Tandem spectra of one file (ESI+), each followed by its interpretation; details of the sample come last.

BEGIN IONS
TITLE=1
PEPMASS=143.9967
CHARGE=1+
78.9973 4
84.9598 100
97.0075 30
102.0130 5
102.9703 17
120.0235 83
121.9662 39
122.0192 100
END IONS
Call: No confident match or formula. RT 3.0 min.

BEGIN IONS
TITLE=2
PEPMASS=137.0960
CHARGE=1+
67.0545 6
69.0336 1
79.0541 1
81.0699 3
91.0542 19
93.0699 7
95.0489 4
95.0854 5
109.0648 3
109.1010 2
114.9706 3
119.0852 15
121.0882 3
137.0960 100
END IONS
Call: Composition C9H13O+; not identified further. RT 2.7 min.
Fragment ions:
  m/z 67.0545 C5H7+ (loss of C4H6O)
  m/z 69.0336 C4H5O+ (loss of C5H8)
  m/z 79.0541 C6H7+ (loss of C3H6O)
  m/z 81.0699 C6H9+ (loss of C3H4O)
  m/z 91.0542 C7H7+ (loss of C2H6O)
  m/z 93.0699 C7H9+ (loss of C2H4O)
  m/z 95.0489 C6H7O+ (loss of C3H6)
  m/z 95.0854 C7H11+ (loss of C2H2O)
  m/z 109.0648 C7H9O+ (loss of C2H4)
  m/z 109.1010 C8H13+ (loss of CO)
  m/z 119.0852 C9H11+ (loss of H2O)
  m/z 137.0960 precursor

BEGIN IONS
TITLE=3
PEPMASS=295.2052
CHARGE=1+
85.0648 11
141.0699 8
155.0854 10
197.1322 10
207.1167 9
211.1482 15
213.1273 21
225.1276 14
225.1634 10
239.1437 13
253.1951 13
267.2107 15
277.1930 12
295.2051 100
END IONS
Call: Composition C21H27O+; not identified further. RT 4.1 min.
Fragment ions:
  m/z 85.0648 C5H9O+
  m/z 141.0699 C11H9+
  m/z 155.0854 C12H11+
  m/z 197.1322 C15H17+ (loss of C6H10O)
  m/z 207.1167 C16H15+ (loss of C5H12O)
  m/z 211.1482 C16H19+ (loss of C5H8O)
  m/z 213.1273 C15H17O+ (loss of C6H10)
  m/z 225.1276 C16H17O+ (loss of C5H10)
  m/z 225.1634 C17H21+ (loss of C4H6O)
  m/z 239.1437 C17H19O+ (loss of C4H8)
  m/z 253.1951 C19H25+ (loss of C2H2O)
  m/z 267.2107 C20H27+ (loss of CO)
  m/z 295.2051 precursor

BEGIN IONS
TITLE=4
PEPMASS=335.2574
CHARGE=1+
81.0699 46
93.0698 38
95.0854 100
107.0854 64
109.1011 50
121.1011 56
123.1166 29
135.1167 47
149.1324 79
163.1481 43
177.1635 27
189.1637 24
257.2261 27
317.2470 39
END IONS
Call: Composition C21H35O3+; not identified further. RT 4.9 min.
Fragment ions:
  m/z 81.0699 C6H9+
  m/z 93.0698 C7H9+
  m/z 95.0854 C7H11+
  m/z 107.0854 C8H11+
  m/z 109.1011 C8H13+
  m/z 121.1011 C9H13+
  m/z 123.1166 C9H15+
  m/z 135.1167 C10H15+
  m/z 149.1324 C11H17+
  m/z 163.1481 C12H19+
  m/z 177.1635 C13H21+
  m/z 189.1637 C14H21+
  m/z 257.2261 C19H29+ (loss of C2H6O3)
  m/z 317.2470 C21H33O2+ (loss of H2O)

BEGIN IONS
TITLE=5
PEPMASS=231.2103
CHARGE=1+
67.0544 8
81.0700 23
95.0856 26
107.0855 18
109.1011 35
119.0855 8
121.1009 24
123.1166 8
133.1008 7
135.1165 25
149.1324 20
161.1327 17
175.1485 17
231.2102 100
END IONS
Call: Composition C17H27+; not identified further. RT 4.9 min.
Fragment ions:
  m/z 67.0544 C5H7+
  m/z 81.0700 C6H9+
  m/z 95.0856 C7H11+
  m/z 107.0855 C8H11+
  m/z 109.1011 C8H13+
  m/z 119.0855 C9H11+
  m/z 121.1009 C9H13+
  m/z 123.1166 C9H15+
  m/z 133.1008 C10H13+ (loss of C7H14)
  m/z 135.1165 C10H15+ (loss of C7H12)
  m/z 149.1324 C11H17+ (loss of C6H10)
  m/z 161.1327 C12H17+ (loss of C5H10)
  m/z 175.1485 C13H19+ (loss of C4H8)
  m/z 231.2102 precursor

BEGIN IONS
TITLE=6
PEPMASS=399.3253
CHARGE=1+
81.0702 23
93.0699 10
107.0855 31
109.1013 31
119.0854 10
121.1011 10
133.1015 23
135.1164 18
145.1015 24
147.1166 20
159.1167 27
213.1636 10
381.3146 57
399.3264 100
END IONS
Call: Composition C27H43O2+; not identified further. Likely class: Steroids and steroid derivatives. RT 5.0 min.
Fragment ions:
  m/z 81.0702 C6H9+
  m/z 93.0699 C7H9+
  m/z 107.0855 C8H11+
  m/z 109.1013 C8H13+
  m/z 119.0854 C9H11+
  m/z 121.1011 C9H13+
  m/z 133.1015 C10H13+
  m/z 135.1164 C10H15+
  m/z 145.1015 C11H13+
  m/z 147.1166 C11H15+
  m/z 159.1167 C12H15+
  m/z 213.1636 C16H21+
  m/z 381.3146 C27H41O+ (loss of H2O)
  m/z 399.3264 precursor

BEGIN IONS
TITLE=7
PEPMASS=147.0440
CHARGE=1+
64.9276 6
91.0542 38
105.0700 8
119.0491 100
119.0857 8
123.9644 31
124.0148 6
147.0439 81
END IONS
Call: Composition C9H7O2+; not identified further. RT 3.9 min.
Fragment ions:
  m/z 91.0542 C7H7+ (loss of C2O2)
  m/z 119.0491 C8H7O+ (loss of CO)
  m/z 147.0439 precursor

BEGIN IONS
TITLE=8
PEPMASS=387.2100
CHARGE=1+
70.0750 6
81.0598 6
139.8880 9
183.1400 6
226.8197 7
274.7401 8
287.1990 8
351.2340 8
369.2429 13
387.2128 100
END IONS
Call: No confident match or formula. RT 4.5 min.

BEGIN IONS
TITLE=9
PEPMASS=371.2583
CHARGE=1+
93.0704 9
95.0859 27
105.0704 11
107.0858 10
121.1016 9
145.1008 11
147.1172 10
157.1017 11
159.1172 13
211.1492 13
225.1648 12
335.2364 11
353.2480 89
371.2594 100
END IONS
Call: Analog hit: Muricholic acid | CC(CCC(=O)O)C1CCC2C3C(O)C(O)C4CC(O)CCC4(C)C3CCC12C | [M+H-2H2O]+ | delta -2.0157 | -H2. That gives C24H35O3+. Treat the relationship as a lead only. RT 3.9 min.
Fragment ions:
  m/z 93.0704 C7H9+
  m/z 95.0859 C7H11+
  m/z 105.0704 C8H9+
  m/z 107.0858 C8H11+
  m/z 121.1016 C9H13+
  m/z 145.1008 C11H13+
  m/z 147.1172 C11H15+
  m/z 157.1017 C12H13+
  m/z 159.1172 C12H15+
  m/z 335.2364 C24H31O+ (loss of 2 H2O)
  m/z 353.2480 C24H33O2+ (loss of H2O)
  m/z 371.2594 precursor

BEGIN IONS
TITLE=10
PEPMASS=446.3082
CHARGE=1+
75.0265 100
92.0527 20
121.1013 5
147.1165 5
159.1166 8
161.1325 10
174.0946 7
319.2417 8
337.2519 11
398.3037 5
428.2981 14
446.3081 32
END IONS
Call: Best ion formula, uncertain: C27H44NO2S+. RT 4.8 min.
Possible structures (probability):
  CSCCNC(=O)CCC(C)C1CCC2C3C(O)C(O)C4CC(O)CCC4(C)C3CCC12C as [M+H-2H2O]+ 0.17
  CSCCNC(=O)CCC(C)C1CCC2C3C(O)CC4CC(=O)CCC4(C)C3CCC12C as [M+H-H2O]+ (in silico) 0.06
  not listed 0.77
Fragment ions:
  m/z 75.0265 C3H7S+
  m/z 92.0527 C3H10NS+
  m/z 121.1013 C9H13+
  m/z 147.1165 C11H15+
  m/z 159.1166 C12H15+
  m/z 161.1325 C12H17+
  m/z 174.0946 C8H16NOS+
  m/z 319.2417 C24H31+
  m/z 337.2519 C24H33O+
  m/z 398.3037 C26H40NO2+ (loss of CH4S)
  m/z 428.2981 C27H42NOS+ (loss of H2O)
  m/z 446.3081 precursor

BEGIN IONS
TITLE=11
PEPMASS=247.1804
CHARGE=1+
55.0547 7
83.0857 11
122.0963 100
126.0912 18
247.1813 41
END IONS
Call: Composition C15H23N2O+; not identified further. RT 4.1 min.
Fragment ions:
  m/z 55.0547 C4H7+
  m/z 83.0857 C6H11+
  m/z 122.0963 C8H12N+
  m/z 126.0912 C7H12NO+
  m/z 247.1813 precursor

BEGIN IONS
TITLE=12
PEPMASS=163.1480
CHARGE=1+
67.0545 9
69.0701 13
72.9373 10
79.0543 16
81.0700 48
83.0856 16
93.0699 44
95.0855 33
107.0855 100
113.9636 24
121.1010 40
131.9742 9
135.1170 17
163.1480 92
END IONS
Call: Composition C12H19+; not identified further. RT 4.9 min.
Fragment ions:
  m/z 67.0545 C5H7+ (loss of C7H12)
  m/z 69.0701 C5H9+ (loss of C7H10)
  m/z 79.0543 C6H7+ (loss of C6H12)
  m/z 81.0700 C6H9+ (loss of C6H10)
  m/z 83.0856 C6H11+ (loss of C6H8)
  m/z 93.0699 C7H9+ (loss of C5H10)
  m/z 95.0855 C7H11+ (loss of C5H8)
  m/z 107.0855 C8H11+ (loss of C4H8)
  m/z 121.1010 C9H13+ (loss of C3H6)
  m/z 135.1170 C10H15+ (loss of C2H4)
  m/z 163.1480 precursor

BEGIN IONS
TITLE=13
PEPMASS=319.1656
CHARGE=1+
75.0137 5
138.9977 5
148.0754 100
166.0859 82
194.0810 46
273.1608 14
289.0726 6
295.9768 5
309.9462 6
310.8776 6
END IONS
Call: C17H23N2O4+; most likely C17H22N2O4 as [M+H]+. No structure assigned. RT 3.6 min.
Fragment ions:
  m/z 148.0754 C9H10NO+
  m/z 166.0859 C9H12NO2+
  m/z 194.0810 C10H12NO3+
  m/z 273.1608 C16H21N2O2+ (loss of CH2O2)

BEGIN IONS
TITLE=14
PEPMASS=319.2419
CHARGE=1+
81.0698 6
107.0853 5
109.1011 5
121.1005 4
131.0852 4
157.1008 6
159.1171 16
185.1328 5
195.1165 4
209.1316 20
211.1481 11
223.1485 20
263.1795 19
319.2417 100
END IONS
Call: Best ion formula, uncertain: C24H31+. RT 4.4 min.
Fragment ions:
  m/z 81.0698 C6H9+
  m/z 107.0853 C8H11+
  m/z 109.1011 C8H13+
  m/z 121.1005 C9H13+
  m/z 131.0852 C10H11+
  m/z 157.1008 C12H13+
  m/z 159.1171 C12H15+
  m/z 185.1328 C14H17+
  m/z 195.1165 C15H15+
  m/z 209.1316 C16H17+
  m/z 211.1481 C16H19+
  m/z 223.1485 C17H19+ (loss of C7H12)
  m/z 263.1795 C20H23+ (loss of C4H8)
  m/z 319.2417 precursor

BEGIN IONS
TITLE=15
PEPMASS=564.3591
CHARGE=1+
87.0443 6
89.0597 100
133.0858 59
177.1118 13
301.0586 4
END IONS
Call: Best structure, with high confidence: dodecaethylene glycol, OCCOCCOCCOCCOCCOCCOCCOCCOCCOCCOCCOCCO (C24H50O13, [M+NH4]+). Likely class: Organooxygen compounds. RT 3.0 min.
Possible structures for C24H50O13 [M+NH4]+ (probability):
  dodecaethylene glycol, OCCOCCOCCOCCOCCOCCOCCOCCOCCOCCOCCOCCO 0.96
  not listed 0.04
Fragment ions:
  m/z 87.0443 C4H7O2+
  m/z 89.0597 C4H9O2+ (piece *CCOCCO)
  m/z 133.0858 C6H13O3+ (piece *CCOCCOCCO)
  m/z 177.1118 C8H17O4+ (piece *CCOCCOCCOCCO)

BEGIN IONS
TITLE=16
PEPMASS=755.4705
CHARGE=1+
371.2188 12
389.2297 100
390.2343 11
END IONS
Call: Composition C42H68NaO10+; not identified further. Likely class: Fatty Acyls. RT 3.3 min.
Fragment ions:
  m/z 371.2188 C21H32NaO4+
  m/z 389.2297 C21H34NaO5+

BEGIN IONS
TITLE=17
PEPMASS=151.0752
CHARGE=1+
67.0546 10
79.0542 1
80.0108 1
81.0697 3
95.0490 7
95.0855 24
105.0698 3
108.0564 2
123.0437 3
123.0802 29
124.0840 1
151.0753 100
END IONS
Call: Composition C9H11O2+; not identified further. RT 4.3 min.
Fragment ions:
  m/z 67.0546 C5H7+ (loss of C4H4O2)
  m/z 79.0542 C6H7+ (loss of C3H4O2)
  m/z 81.0697 C6H9+ (loss of C3H2O2)
  m/z 95.0490 C6H7O+ (loss of C3H4O)
  m/z 95.0855 C7H11+ (loss of C2O2)
  m/z 105.0698 C8H9+ (loss of CH2O2)
  m/z 123.0437 C7H7O2+ (loss of C2H4)
  m/z 123.0802 C8H11O+ (loss of CO)
  m/z 151.0753 precursor

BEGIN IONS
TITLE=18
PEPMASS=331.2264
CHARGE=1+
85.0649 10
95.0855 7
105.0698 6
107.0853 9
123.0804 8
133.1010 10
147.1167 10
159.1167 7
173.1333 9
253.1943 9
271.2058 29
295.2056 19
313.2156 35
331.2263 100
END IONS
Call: Composition C21H31O3+; not identified further. Likely class: Steroids and steroid derivatives. RT 4.1 min.
Fragment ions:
  m/z 85.0649 C5H9O+
  m/z 95.0855 C7H11+
  m/z 105.0698 C8H9+
  m/z 107.0853 C8H11+
  m/z 123.0804 C8H11O+
  m/z 133.1010 C10H13+
  m/z 147.1167 C11H15+
  m/z 159.1167 C12H15+
  m/z 173.1333 C13H17+
  m/z 253.1943 C19H25+ (loss of C2H6O3)
  m/z 271.2058 C19H27O+ (loss of C2H4O2)
  m/z 295.2056 C21H27O+ (loss of 2 H2O)
  m/z 313.2156 C21H29O2+ (loss of H2O)
  m/z 331.2263 precursor

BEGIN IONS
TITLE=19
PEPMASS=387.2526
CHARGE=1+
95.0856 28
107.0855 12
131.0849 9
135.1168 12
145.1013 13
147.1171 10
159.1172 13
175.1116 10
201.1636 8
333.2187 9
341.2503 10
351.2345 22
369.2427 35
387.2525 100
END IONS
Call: Composition C24H35O4+; not identified further. RT 4.8 min.
Fragment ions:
  m/z 95.0856 C7H11+
  m/z 107.0855 C8H11+
  m/z 131.0849 C10H11+
  m/z 135.1168 C10H15+
  m/z 145.1013 C11H13+
  m/z 147.1171 C11H15+
  m/z 159.1172 C12H15+
  m/z 175.1116 C12H15O+
  m/z 201.1636 C15H21+
  m/z 369.2427 C24H33O3+ (loss of H2O)
  m/z 387.2525 precursor

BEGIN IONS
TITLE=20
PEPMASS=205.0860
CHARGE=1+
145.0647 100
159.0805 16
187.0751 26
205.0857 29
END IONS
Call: Composition C12H13O3+; not identified further. RT 3.3 min.
Fragment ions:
  m/z 145.0647 C10H9O+ (loss of C2H4O2)
  m/z 159.0805 C11H11O+ (loss of CH2O2)
  m/z 187.0751 C12H11O2+ (loss of H2O)
  m/z 205.0857 precursor

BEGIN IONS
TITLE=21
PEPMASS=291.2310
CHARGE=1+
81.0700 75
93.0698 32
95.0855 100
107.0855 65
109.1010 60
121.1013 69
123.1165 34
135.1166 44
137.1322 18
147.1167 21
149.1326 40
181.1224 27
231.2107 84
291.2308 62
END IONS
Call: Composition C19H31O2+; not identified further. RT 4.9 min.
Possible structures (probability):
  CC12CCC3C(CCC4CCCCC43C)C1CC(=O)OC2 as [M+H]+ 0.24
  CC1(O)CCC2C(CCC3CCCCC32C)C1CCC(=O)O as [M+H-H2O]+ 0.03
  not listed 0.73
Fragment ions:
  m/z 81.0700 C6H9+
  m/z 93.0698 C7H9+
  m/z 95.0855 C7H11+
  m/z 107.0855 C8H11+
  m/z 109.1010 C8H13+
  m/z 121.1013 C9H13+
  m/z 123.1165 C9H15+
  m/z 135.1166 C10H15+
  m/z 137.1322 C10H17+
  m/z 147.1167 C11H15+
  m/z 149.1326 C11H17+
  m/z 181.1224 C11H17O2+
  m/z 231.2107 C17H27+ (loss of C2H4O2)
  m/z 291.2308 precursor

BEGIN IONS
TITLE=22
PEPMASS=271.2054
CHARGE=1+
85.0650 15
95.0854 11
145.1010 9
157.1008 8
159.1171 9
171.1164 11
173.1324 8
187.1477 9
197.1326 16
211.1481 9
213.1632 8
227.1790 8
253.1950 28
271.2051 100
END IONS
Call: Composition C19H27O+; not identified further. Likely class: Steroids and steroid derivatives. RT 4.1 min.
Fragment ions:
  m/z 85.0650 C5H9O+
  m/z 95.0854 C7H11+
  m/z 145.1010 C11H13+
  m/z 157.1008 C12H13+
  m/z 159.1171 C12H15+
  m/z 171.1164 C13H15+
  m/z 173.1324 C13H17+ (loss of C6H10O)
  m/z 187.1477 C14H19+ (loss of C5H8O)
  m/z 197.1326 C15H17+ (loss of C4H10O)
  m/z 211.1481 C16H19+ (loss of C3H8O)
  m/z 213.1632 C16H21+ (loss of C3H6O)
  m/z 227.1790 C17H23+ (loss of C2H4O)
  m/z 253.1950 C19H25+ (loss of H2O)
  m/z 271.2051 precursor

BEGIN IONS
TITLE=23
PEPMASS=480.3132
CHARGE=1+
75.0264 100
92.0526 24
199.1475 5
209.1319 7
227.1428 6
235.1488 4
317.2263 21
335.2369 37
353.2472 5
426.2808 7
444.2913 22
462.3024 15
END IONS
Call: Composition C27H46NO4S+; not identified further. Likely class: Steroids and steroid derivatives. RT 4.8 min.
Fragment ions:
  m/z 75.0264 C3H7S+
  m/z 92.0526 C3H10NS+
  m/z 199.1475 C15H19+
  m/z 209.1319 C16H17+
  m/z 227.1428 C16H19O+
  m/z 235.1488 C18H19+
  m/z 317.2263 C24H29+
  m/z 335.2369 C24H31O+
  m/z 353.2472 C24H33O2+
  m/z 426.2808 C27H40NOS+ (loss of 3 H2O)
  m/z 444.2913 C27H42NO2S+ (loss of 2 H2O)
  m/z 462.3024 C27H44NO3S+ (loss of H2O)

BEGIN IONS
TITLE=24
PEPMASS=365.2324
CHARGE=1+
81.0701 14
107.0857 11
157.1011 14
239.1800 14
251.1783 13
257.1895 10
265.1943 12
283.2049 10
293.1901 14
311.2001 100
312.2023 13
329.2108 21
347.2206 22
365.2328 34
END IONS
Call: C21H33O5+; most likely C21H32O5 as [M+H]+. No structure assigned. RT 3.0 min.
Possible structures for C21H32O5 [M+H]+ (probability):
  3a,11b,21-Trihydroxy-20-oxo-5b-pregnan-18-al, CC12CCC(O)CC1CCC1C2C(O)CC2(C=O)C(C(=O)CO)CCC12 0.27
  Tetrahydrocortisone, CC12CCC(O)CC1CCC1C2C(=O)CC2(C)C1CCC2(O)C(=O)CO 0.16
  Tetrahydroaldosterone, CC12CCC(O)CC1CCC1C2C2CC3(C(O)O2)C(C(=O)CO)CCC13 0.05
  not listed 0.52
Fragment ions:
  m/z 81.0701 C6H9+
  m/z 107.0857 C8H11+
  m/z 157.1011 C12H13+
  m/z 239.1800 C18H23+
  m/z 251.1783 C19H23+
  m/z 257.1895 C18H25O+
  m/z 265.1943 C20H25+
  m/z 283.2049 C20H27O+ (loss of CH6O4)
  m/z 293.1901 C21H25O+ (loss of H8O4)
  m/z 311.2001 C21H27O2+ (loss of 3 H2O)
  m/z 329.2108 C21H29O3+ (loss of 2 H2O)
  m/z 347.2206 C21H31O4+ (loss of H2O)
  m/z 365.2328 precursor

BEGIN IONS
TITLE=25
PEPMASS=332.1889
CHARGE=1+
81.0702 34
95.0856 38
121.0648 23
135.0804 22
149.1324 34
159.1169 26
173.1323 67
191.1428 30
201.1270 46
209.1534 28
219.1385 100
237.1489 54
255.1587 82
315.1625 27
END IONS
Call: Composition C16H30NO4S+; not identified further. RT 3.8 min.
Fragment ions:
  m/z 81.0702 C6H9+
  m/z 95.0856 C7H11+
  m/z 121.0648 C8H9O+
  m/z 135.0804 C9H11O+
  m/z 149.1324 C11H17+
  m/z 159.1169 C12H15+
  m/z 173.1323 C13H17+
  m/z 191.1428 C13H19O+
  m/z 201.1270 C14H17O+
  m/z 209.1534 C13H21O2+
  m/z 219.1385 C14H19O2+
  m/z 237.1489 C14H21O3+ (loss of C2H9NOS)
  m/z 255.1587 C14H23O4+ (loss of C2H7NS)
  m/z 315.1625 C16H27O4S+ (loss of NH3)

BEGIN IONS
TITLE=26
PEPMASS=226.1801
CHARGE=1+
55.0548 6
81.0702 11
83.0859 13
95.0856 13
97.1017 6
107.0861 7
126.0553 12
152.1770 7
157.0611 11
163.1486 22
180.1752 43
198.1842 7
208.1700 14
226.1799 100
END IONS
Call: Composition C13H24NO2+; not identified further. RT 4.3 min.
Fragment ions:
  m/z 55.0548 C4H7+
  m/z 81.0702 C6H9+
  m/z 83.0859 C6H11+
  m/z 95.0856 C7H11+
  m/z 97.1017 C7H13+
  m/z 107.0861 C8H11+
  m/z 126.0553 C6H8NO2+
  m/z 163.1486 C12H19+ (loss of CH5NO2)
  m/z 180.1752 C12H22N+ (loss of CH2O2)
  m/z 198.1842 C12H24NO+ (loss of CO)
  m/z 208.1700 C13H22NO+ (loss of H2O)
  m/z 226.1799 precursor

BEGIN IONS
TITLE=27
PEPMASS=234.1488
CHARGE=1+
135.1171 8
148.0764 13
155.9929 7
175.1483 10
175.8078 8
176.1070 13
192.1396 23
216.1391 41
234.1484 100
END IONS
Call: Composition C14H20NO2+; not identified further. RT 2.6 min.
Fragment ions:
  m/z 135.1171 C10H15+ (loss of C4H5NO2)
  m/z 148.0764 C9H10NO+ (loss of C5H10O)
  m/z 175.1483 C13H19+ (loss of CHNO2)
  m/z 176.1070 C11H14NO+ (loss of C3H6O)
  m/z 216.1391 C14H18NO+ (loss of H2O)
  m/z 234.1484 precursor

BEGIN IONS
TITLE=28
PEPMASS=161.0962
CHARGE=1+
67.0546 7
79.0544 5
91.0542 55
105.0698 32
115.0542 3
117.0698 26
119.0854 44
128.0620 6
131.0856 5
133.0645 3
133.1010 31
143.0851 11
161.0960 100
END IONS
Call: Composition C11H13O+; not identified further. RT 2.7 min.
Fragment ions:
  m/z 67.0546 C5H7+ (loss of C6H6O)
  m/z 79.0544 C6H7+ (loss of C5H6O)
  m/z 91.0542 C7H7+ (loss of C4H6O)
  m/z 105.0698 C8H9+ (loss of C3H4O)
  m/z 115.0542 C9H7+ (loss of C2H6O)
  m/z 117.0698 C9H9+ (loss of C2H4O)
  m/z 119.0854 C9H11+ (loss of C2H2O)
  m/z 128.0620 C10H8+•
  m/z 131.0856 C10H11+ (loss of CH2O)
  m/z 133.0645 C9H9O+ (loss of C2H4)
  m/z 133.1010 C10H13+ (loss of CO)
  m/z 143.0851 C11H11+ (loss of H2O)
  m/z 161.0960 precursor

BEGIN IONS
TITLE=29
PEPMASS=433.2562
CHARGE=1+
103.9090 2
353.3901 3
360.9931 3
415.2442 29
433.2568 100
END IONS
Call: Composition C23H38NaO6+; not identified further. RT 3.1 min.
Possible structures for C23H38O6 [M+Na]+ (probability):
  Australifunginol, CCCCCCC(C)C1=C(O)C(=O)C2C(O)C(C)CC(O)C2C1(C)C(=O)CCO 0.24
  not listed 0.76
Fragment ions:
  m/z 415.2442 C23H36NaO5+ (loss of H2O)
  m/z 433.2568 precursor

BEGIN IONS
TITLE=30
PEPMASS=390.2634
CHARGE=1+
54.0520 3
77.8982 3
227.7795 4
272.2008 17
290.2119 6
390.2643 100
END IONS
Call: Composition C23H36NO4+; not identified further. RT 4.2 min.
Possible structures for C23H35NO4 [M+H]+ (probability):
  CCCCCCC1CC(C(=O)OCC)(C(=O)OCC)Cc2ncc(CC)cc21 0.09
  CC(C)(C)CCC1CC(C(CNC(=O)OC(C)(C)C)c2ccccc2)OC1=O 0.04
  not listed 0.87
Fragment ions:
  m/z 272.2008 C18H26NO+
  m/z 290.2119 C18H28NO2+
  m/z 390.2643 precursor

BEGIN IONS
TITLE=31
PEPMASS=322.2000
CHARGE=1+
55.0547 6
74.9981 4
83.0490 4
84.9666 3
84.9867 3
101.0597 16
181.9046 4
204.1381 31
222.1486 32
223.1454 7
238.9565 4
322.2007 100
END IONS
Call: Composition C18H28NO4+; not identified further. RT 2.8 min.
Fragment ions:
  m/z 55.0547 C4H7+
  m/z 83.0490 C5H7O+
  m/z 101.0597 C5H9O2+
  m/z 204.1381 C13H18NO+
  m/z 222.1486 C13H20NO2+
  m/z 322.2007 precursor

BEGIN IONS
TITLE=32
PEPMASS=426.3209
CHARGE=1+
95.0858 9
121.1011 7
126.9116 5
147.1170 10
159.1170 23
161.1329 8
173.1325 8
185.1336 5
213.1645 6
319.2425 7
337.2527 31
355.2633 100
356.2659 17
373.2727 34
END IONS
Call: [M+NH4]+ of C24H40O5. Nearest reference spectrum cholic acid, CC(CCC(=O)O)C1CCC2C3C(O)CC4CC(O)CCC4(C)C3CC(O)C12C; the fit is partial, so an isomer is as likely. RT 4.5 min.
Fragment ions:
  m/z 95.0858 C7H11+
  m/z 121.1011 C9H13+
  m/z 147.1170 C11H15+
  m/z 159.1170 C12H15+
  m/z 161.1329 C12H17+
  m/z 173.1325 C13H17+
  m/z 213.1645 C16H21+
  m/z 337.2527 C24H33O+ (loss of H11NO4)
  m/z 355.2633 C24H35O2+ (loss of H9NO3)
  m/z 373.2727 C24H37O3+ (loss of 2 H2O + NH3)

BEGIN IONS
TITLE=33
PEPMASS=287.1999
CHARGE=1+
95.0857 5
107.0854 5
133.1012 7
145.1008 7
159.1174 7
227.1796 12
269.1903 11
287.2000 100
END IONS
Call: Composition C19H27O2+; not identified further. RT 4.2 min.
Fragment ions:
  m/z 95.0857 C7H11+
  m/z 107.0854 C8H11+
  m/z 133.1012 C10H13+
  m/z 145.1008 C11H13+
  m/z 159.1174 C12H15+
  m/z 227.1796 C17H23+ (loss of C2H4O2)
  m/z 269.1903 C19H25O+ (loss of H2O)
  m/z 287.2000 precursor

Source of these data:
Source: Rattus norvegicus
MS platform: Q Exactive
Method: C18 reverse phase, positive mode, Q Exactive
Material: cecum
Setting: site MI
Extract: 50% MeOH
Dataset: CMI - SEED - Cecum Metabolomics
Tags: rat, cecum, SEED, CMI
MassIVE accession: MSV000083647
